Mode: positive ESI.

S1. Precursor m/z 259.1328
86.0966/21, 146.1177/10, 186.1040/100 (C13H14O+•), 187.1076/8, 199.1117/20 (C14H15O+), 244.1097/12 (C15H16O3+•), 259.1327/44 (C16H19O3+ precursor)
Interpretation: The ion is best explained as C16H19O3+. Observed at 184 s.

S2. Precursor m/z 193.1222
56.9653/4, 58.0656/20, 67.0546/12 (C5H7+), 69.0339/4, 69.0701/8 (C5H9+), 79.0544/9 (C6H7+), 81.0702/14 (C6H9+), 91.0544/24 (C7H7+), 93.0702/13 (C7H9+), 95.0491/8 (C6H7O+), 95.0854/3, 97.0649/13 (C6H9O+), 105.0699/24 (C8H9+), 107.0854/12 (C8H11+), 109.0649/18 (C7H9O+), 119.0857/28 (C9H11+), 123.0805/3, 129.0700/8 (C10H9+), 131.0852/7 (C10H11+), 133.1013/20 (C10H13+), 135.0441/56 (C8H7O2+), 147.1170/100 (C11H15+), 149.0961/7 (C10H13O+), 150.0436/3, 157.1013/40 (C12H13+), 165.1273/11 (C11H17O+), 175.1119/61 (C12H15O+), 193.1223/49 (C12H17O2+ precursor)
Interpretation: Composition C12H17O2+; not identified further. May be an in-source fragment. Observed at 201 s.

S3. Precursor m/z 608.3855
70.0654/2, 72.0811/8, 86.0966/15, 87.0442/9 (C4H7O2+), 89.0598/100 (C4H9O2+), 90.0631/2, 120.0807/3, 129.1023/6, 131.0704/3, 133.0860/65 (C6H13O3+), 140.0683/4, 175.0971/2, 177.1126/19 (C8H17O4+), 221.1385/2, 235.1078/6, 263.1035/3, 423.1705/2
Interpretation: Composition C26H58NO14+; not identified further. Likely class: Organooxygen compounds. Observed at 183 s.

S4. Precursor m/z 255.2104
67.0545/7 (C5H7+), 81.0699/27 (C6H9+), 84.9599/9, 91.0543/7 (C7H7+), 93.0700/5 (C7H9+), 95.0855/18 (C7H11+), 105.0698/15 (C8H9+), 107.0854/14 (C8H11+), 117.0702/4 (C9H9+), 119.0854/5 (C9H11+), 121.1011/18 (C9H13+), 131.0859/8 (C10H11+), 133.1012/16 (C10H13+), 135.1170/20 (C10H15+), 145.1012/17 (C11H13+), 147.1171/21 (C11H15+), 158.9278/4, 159.1168/21 (C12H15+), 161.1328/4 (C12H17+), 173.1329/33 (C13H17+), 176.9380/5, 187.1481/5 (C14H19+), 204.9332/7, 213.9229/9, 219.1381/9, 232.9286/20, 250.9387/17, 255.2109/100 (C19H27+ precursor)
Interpretation: Composition C19H27+; not identified further. Likely class: Steroids and steroid derivatives. Observed at 179 s.

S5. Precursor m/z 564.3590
70.0654/6, 72.0811/5, 86.0964/8, 87.0441/9 (C4H7O2+), 89.0597/100 (C4H9O2+), 107.0701/2, 133.0860/64 (C6H13O3+), 177.1123/20 (C8H17O4+), 302.1970/4 (C15H28NO5+), 547.3323/6 (C24H51O13+)
Interpretation: Composition C24H54NO13+; not identified further. Likely class: Organooxygen compounds. Observed at 178 s.

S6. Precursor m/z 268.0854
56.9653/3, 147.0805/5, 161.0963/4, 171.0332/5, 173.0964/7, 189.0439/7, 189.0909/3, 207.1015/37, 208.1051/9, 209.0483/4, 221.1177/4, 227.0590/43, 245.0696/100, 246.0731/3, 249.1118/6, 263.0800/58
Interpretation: Not annotated. Observed at 193 s.

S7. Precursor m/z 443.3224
69.0701/4, 70.0654/5 (C4H8N+), 72.0811/60 (C4H10N+), 84.0810/5 (C5H10N+), 86.0966/100 (C5H12N+), 109.1017/3, 110.0713/4, 120.0808/15 (C8H10N+), 121.0837/5, 129.1022/7 (C6H13N2O+), 136.0755/4, 161.0963/3, 171.1492/24 (C9H19N2O+), 180.1025/7 (C10H14NO2+), 185.1649/41 (C10H21N2O+), 199.1442/20 (C10H19N2O2+), 213.1600/22 (C11H21N2O2+), 231.1707/22 (C11H23N2O3+), 245.1872/14 (C12H25N2O3+), 267.2074/4, 319.1392/7, 345.3071/3, 395.0360/4
Interpretation: Ion C22H43N4O5+, likely [M+H]+ of C22H42N4O5; structure open. Likely class: Polypeptides. Observed at 192 s.

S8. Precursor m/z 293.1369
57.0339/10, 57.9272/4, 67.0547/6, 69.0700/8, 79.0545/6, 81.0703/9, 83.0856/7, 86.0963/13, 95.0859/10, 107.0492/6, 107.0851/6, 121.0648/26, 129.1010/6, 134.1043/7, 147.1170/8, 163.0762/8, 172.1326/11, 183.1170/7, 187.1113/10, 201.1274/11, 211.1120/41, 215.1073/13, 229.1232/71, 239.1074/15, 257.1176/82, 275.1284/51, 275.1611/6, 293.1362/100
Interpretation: No confident match or formula. Observed at 192 s.

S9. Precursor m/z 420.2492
55.0548/3 (C4H7+), 72.0811/27 (C4H10N+), 81.0704/3 (C6H9+), 83.0857/10 (C6H11+), 93.0699/2 (C7H9+), 95.0856/8 (C7H11+), 107.0855/6 (C8H11+), 108.0809/8 (C7H10N+), 119.0857/2 (C9H11+), 126.0914/8 (C7H12NO+), 129.0911/6 (C7H13O2+), 150.0914/7 (C9H12NO+), 168.1020/32 (C9H14NO2+), 180.1024/5 (C10H14NO2+), 194.1050/24 (C10H14N2O2+•), 249.1602/34 (C14H21N2O2+), 277.1542/25 (C15H21N2O3+), 295.1646/39 (C15H23N2O4+), 296.1673/3, 303.1697/8 (C17H23N2O3+), 321.1807/18 (C17H25N2O4+), 374.2442/7 (C21H32N3O3+), 383.2228/3, 383.2984/3, 401.3058/6, 402.2388/3 (C22H32N3O4+), 402.3110/3, 420.2496/100 (C22H34N3O5+ precursor)
Interpretation: Composition C22H34N3O5+; not identified further. Observed at 207 s.

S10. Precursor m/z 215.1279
56.9652/2, 67.0547/11 (C5H7+), 81.0699/9 (C6H9+), 83.0857/2 (C6H11+), 86.0601/7, 91.0544/18 (C7H7+), 93.0699/5 (C7H9+), 101.0229/2, 105.0698/9 (C8H9+), 107.0855/15 (C8H11+), 109.1012/28 (C8H13+), 119.0856/5 (C9H11+), 123.1166/6 (C9H15+), 133.1012/100 (C10H13+), 134.1043/7, 137.0959/2, 143.0854/6 (C11H11+), 151.1118/60 (C10H15O+), 152.1154/3, 161.0961/20 (C11H13O+), 169.1231/2 (C10H17O2+), 179.1071/10 (C11H15O2+), 197.1169/6 (C11H17O3+), 215.1278/80 (C11H19O4+ precursor)
Interpretation: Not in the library, but it fragments like Dodecanedioic acid (O=C(O)CCCCCCCCCCC(=O)O) offset by -16.0313 = -CH4. Ion C11H19O4+, neutral C11H18O4. The link is tentative. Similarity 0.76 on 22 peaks. Observed at 175 s.

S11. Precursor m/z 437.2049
70.0657/5 (C4H8N+), 72.0813/2 (C4H10N+), 81.0701/2 (C6H9+), 86.0966/12 (C5H12N+), 95.0851/2 (C7H11+), 107.0854/2 (C8H11+), 109.1014/2 (C8H13+), 116.0704/2 (C5H10NO2+), 119.0851/2 (C9H11+), 120.0804/3 (C8H10N+), 133.1008/2 (C10H13+), 134.0592/2 (C8H8NO+), 135.1169/2 (C10H15+), 154.1221/2 (C9H16NO+), 180.1016/3 (C10H14NO2+), 290.8330/2, 316.8744/2, 337.2185/2, 337.8923/2, 383.2198/3, 419.2418/3, 437.2042/100 (C23H30N2NaO5+ precursor)
Interpretation: Ion C23H30N2NaO5+, likely [M+Na]+ of C23H30N2O5; structure open. Likely class: Phenols. This ion alone may not settle the call. Observed at 202 s.

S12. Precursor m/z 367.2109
81.0700/14 (C6H9+), 86.0966/7, 93.0705/10 (C7H9+), 95.0856/19 (C7H11+), 107.0856/7 (C8H11+), 109.1012/13 (C8H13+), 110.0712/7, 119.0854/7 (C9H11+), 121.0647/6 (C8H9O+), 133.1015/7 (C10H13+), 145.1013/13 (C11H13+), 147.1174/18 (C11H15+), 157.1016/6 (C12H13+), 225.1635/29 (C17H21+), 243.1743/42 (C17H23O+), 267.1749/8 (C19H23O+), 271.1693/7 (C18H23O2+), 285.1848/15 (C19H25O2+), 289.1797/100 (C18H25O3+), 290.1824/15, 295.2049/8, 313.2162/13, 322.2126/45 (C19H30O4+•), 331.1964/32, 331.2245/36, 349.2010/41 (C20H29O5+), 349.2389/22, 367.2093/73 (C20H31O6+ precursor)
Interpretation: Ion C20H31O6+, likely [M+H]+ of C20H30O6; structure open. Observed at 203 s.

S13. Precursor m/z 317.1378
95.0853/4, 105.0699/11 (C8H9+), 107.0492/91 (C7H7O+), 109.1013/4 (C8H13+), 121.0649/5 (C8H9O+), 123.1169/4 (C9H15+), 133.0649/100 (C9H9O+), 133.1010/5 (C10H13+), 145.0647/29 (C10H9O+), 145.1010/4, 147.1171/5 (C11H15+), 159.0804/6 (C11H11O+), 161.0596/22 (C10H9O2+), 179.0697/5 (C10H11O3+), 187.0753/47 (C12H11O2+), 194.1179/4, 205.0862/11 (C12H13O3+), 239.1076/13 (C16H15O2+), 253.1944/11, 254.1910/5, 263.1057/32 (C18H15O2+), 271.2060/6, 281.1169/90 (C18H17O3+), 281.1478/4, 282.1203/12, 299.1250/14, 299.1986/10, 300.1942/22
Interpretation: Ion formula probably C18H21O5+. Observed at 196 s.

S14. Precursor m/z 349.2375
81.0701/14 (C6H9+), 93.0699/7 (C7H9+), 95.0855/15 (C7H11+), 105.0699/11 (C8H9+), 107.0856/17 (C8H11+), 109.1010/6 (C8H13+), 119.0855/9 (C9H11+), 121.1012/7 (C9H13+), 131.0855/9 (C10H11+), 133.1012/11 (C10H13+), 135.1170/10 (C10H15+), 145.1013/12 (C11H13+), 147.1169/16 (C11H15+), 157.1015/9 (C12H13+), 159.1172/12 (C12H15+), 171.1172/9 (C13H15+), 173.1324/8 (C13H17+), 183.1164/6 (C14H15+), 185.1333/6 (C14H17+), 199.1474/6 (C15H19+), 267.1787/6, 267.2099/11 (C20H27+), 277.1923/6, 295.2044/15 (C21H27O+), 313.2154/36 (C21H29O2+), 331.1899/7, 331.2268/15 (C21H31O3+), 349.2381/100 (C21H33O4+ precursor)
Interpretation: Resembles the [M+H-H2O]+ spectrum of cholic acid (CC(CCC(=O)O)C1CCC2C3C(O)CC4CC(O)CCC4(C)C3CC(O)C12C, m/z 391.2843); the precursor differs by -C3H6. Ion formula C21H33O4+. The formula is firmer than the structure. Observed at 207 s.

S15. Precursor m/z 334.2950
67.0546/12 (C5H7+), 69.0702/7 (C5H9+), 70.0654/15 (C4H8N+), 72.0810/5 (C4H10N+), 79.0544/5 (C6H7+), 81.0700/29 (C6H9+), 84.0810/11 (C5H10N+), 86.0965/13 (C5H12N+), 93.0701/6 (C7H9+), 95.0855/31 (C7H11+), 107.0855/11 (C8H11+), 109.1012/18 (C8H13+), 119.0854/5 (C9H11+), 121.1011/11 (C9H13+), 123.1166/7 (C9H15+), 135.1168/13 (C10H15+), 166.0862/11, 180.1017/13, 194.0813/12, 210.1133/6, 245.2272/6 (C18H29+), 262.2525/12 (C18H32N+), 274.1546/17, 280.2628/65 (C18H34NO+), 298.2729/46 (C18H36NO2+), 316.1653/21, 316.2842/53 (C18H38NO3+), 334.2950/100 (C18H40NO4+ precursor)
Interpretation: Ion formula probably C18H40NO4+. Observed at 181 s.

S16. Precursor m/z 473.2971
70.0655/19 (C4H8N+), 72.0811/32 (C4H10N+), 84.0447/4 (C4H6NO+), 84.0810/7 (C5H10N+), 86.0965/100 (C5H12N+), 101.0713/2, 102.0549/3, 116.1222/2, 120.0808/8 (C8H10N+), 129.1020/3, 129.1388/2, 132.1017/4 (C6H14NO2+), 136.0762/2, 140.0683/3, 142.0260/3, 185.1649/10 (C10H21N2O+), 197.1287/11 (C10H17N2O2+), 201.1230/14 (C9H17N2O3+), 215.1395/12 (C10H19N2O3+), 229.1184/21 (C10H17N2O4+), 231.1711/9 (C11H23N2O3+), 242.1495/3, 243.1338/20 (C11H19N2O4+), 245.1862/10 (C12H25N2O3+), 336.2699/2, 342.2027/3, 428.2664/2
Interpretation: Composition C22H41N4O7+; not identified further. Observed at 181 s.

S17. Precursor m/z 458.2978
70.0654/23 (C4H8N+), 72.0811/67 (C4H10N+), 84.0810/15 (C5H10N+), 86.0965/100 (C5H12N+), 116.0711/6 (C5H10NO2+), 120.0808/9 (C8H10N+), 127.0866/5 (C6H11N2O+), 129.1023/8 (C6H13N2O+), 131.0849/4, 140.0682/4, 169.0979/9 (C8H13N2O2+), 186.1236/32 (C8H16N3O2+), 187.1087/5 (C8H15N2O3+), 200.1393/8 (C9H18N3O2+), 201.1238/6 (C9H17N2O3+), 214.1184/25 (C9H16N3O3+), 231.1714/7 (C11H23N2O3+), 245.1868/5 (C12H25N2O3+), 291.1743/4, 313.0453/5, 327.2021/8 (C15H27N4O4+), 387.1284/4
Interpretation: Ion C21H40N5O6+, likely [M+H]+ of C21H39N5O6; structure open. Likely class: Polypeptides. Observed at 179 s.

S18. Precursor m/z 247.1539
67.0546/6 (C5H7+), 69.0702/5 (C5H9+), 81.0701/18 (C6H9+), 91.0542/7 (C7H7+), 93.0698/4 (C7H9+), 95.0855/3, 97.0647/5 (C6H9O+), 105.0700/11 (C8H9+), 107.0855/7 (C8H11+), 109.0648/4 (C7H9O+), 119.0856/11 (C9H11+), 121.1013/12 (C9H13+), 123.1169/14 (C9H15+), 124.0871/11, 131.0853/3, 133.1012/5 (C10H13+), 147.1169/72 (C11H15+), 148.1200/4, 149.0963/3, 157.1013/14 (C12H13+), 165.1276/34 (C11H17O+), 166.1313/3, 175.1118/23 (C12H15O+), 193.1223/17 (C12H17O2+), 211.1322/5 (C12H19O3+), 229.1435/100 (C12H21O4+), 230.1464/8
Interpretation: Ion C12H23O5+, likely [M+H]+ of C12H22O5; structure open. Observed at 202 s.
Chance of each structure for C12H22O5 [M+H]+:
  3-hydroxydodecanedioic acid, O=C(O)CCCCCCCCC(O)CC(=O)O, p=43%
  6-hydroxydodecanedioic acid, O=C(O)CCCCCC(O)CCCCC(=O)O, p=8%
  5-hydroxydodecanedioic acid, O=C(O)CCCCCCC(O)CCCC(=O)O, p=5%
  none of these, p=44%

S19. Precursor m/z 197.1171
55.0547/4 (C4H7+), 67.0544/21 (C5H7+), 79.0547/4 (C6H7+), 81.0703/18 (C6H9+), 83.0493/10 (C5H7O+), 91.0541/39 (C7H7+), 93.0699/4 (C7H9+), 95.0856/5 (C7H11+), 105.0700/26 (C8H9+), 107.0855/22 (C8H11+), 109.0648/6 (C7H9O+), 109.1013/43 (C8H13+), 113.0597/14 (C6H9O2+), 113.9634/5, 119.0859/6, 123.1168/5 (C9H15+), 124.0756/16, 126.9555/5, 131.9739/4, 133.1011/100 (C10H13+), 137.0960/11 (C9H13O+), 143.0857/5, 144.9661/5, 151.1120/39 (C10H15O+), 161.0962/19 (C11H13O+), 174.9856/4, 179.1067/10 (C11H15O2+), 197.1167/17 (C11H17O3+ precursor)
Interpretation: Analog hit: 3-hydroxy-4-decenoic acid | CCCCCC=CC(O)CC(=O)O | [M+H-H2O]+ | delta +27.9949 | +CO. That gives C11H17O3+. Treat the relationship as a lead only. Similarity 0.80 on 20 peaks. Observed at 175 s.

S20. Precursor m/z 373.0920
107.0491/9 (C7H7O+), 119.0490/9 (C8H7O+), 123.0440/14 (C7H7O2+), 130.0418/15 (C9H6O+•), 131.0494/33 (C9H7O+), 132.0568/9, 135.0439/8 (C8H7O2+), 137.0599/20 (C8H9O2+), 147.0443/20 (C9H7O2+), 148.0520/58 (C9H8O2+•), 149.0232/8 (C8H5O3+), 149.0598/23 (C9H9O2+), 150.0678/9, 161.0236/19 (C9H5O3+), 161.0598/15 (C10H9O2+), 162.0676/100 (C10H10O2+•), 163.0757/23 (C10H11O2+), 165.0185/20 (C8H5O4+), 179.0333/14 (C9H7O4+), 193.0133/55 (C9H5O5+), 195.0291/5 (C9H7O5+), 207.0290/61 (C10H7O5+), 209.0447/42 (C10H9O5+), 219.0291/13 (C11H7O5+), 323.0547/56 (C18H11O6+), 343.0819/75 (C18H15O7+), 355.0827/18 (C19H15O7+), 373.0923/91 (C19H17O8+ precursor)
Interpretation: Ion C19H17O8+, likely [M+H]+ of C19H16O8; structure open. Likely class: Coumarinolignans. Observed at 205 s.
Chance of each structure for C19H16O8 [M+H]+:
  COc1c2c(cc3ccc(=O)oc13)OC(c1ccc(O)c(O)c1)C(CO)O2, p=10%
  COc1cc2ccc(=O)oc2c2c1OC(c1ccc(O)c(O)c1)C(CO)O2 (in silico), p=3%
  none of these, p=87%

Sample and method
Source: Rattus norvegicus
Acquired on: maXis
Run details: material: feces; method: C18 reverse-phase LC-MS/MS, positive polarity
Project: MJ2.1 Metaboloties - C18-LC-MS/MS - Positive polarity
Tags: MJ2.1 metabolites
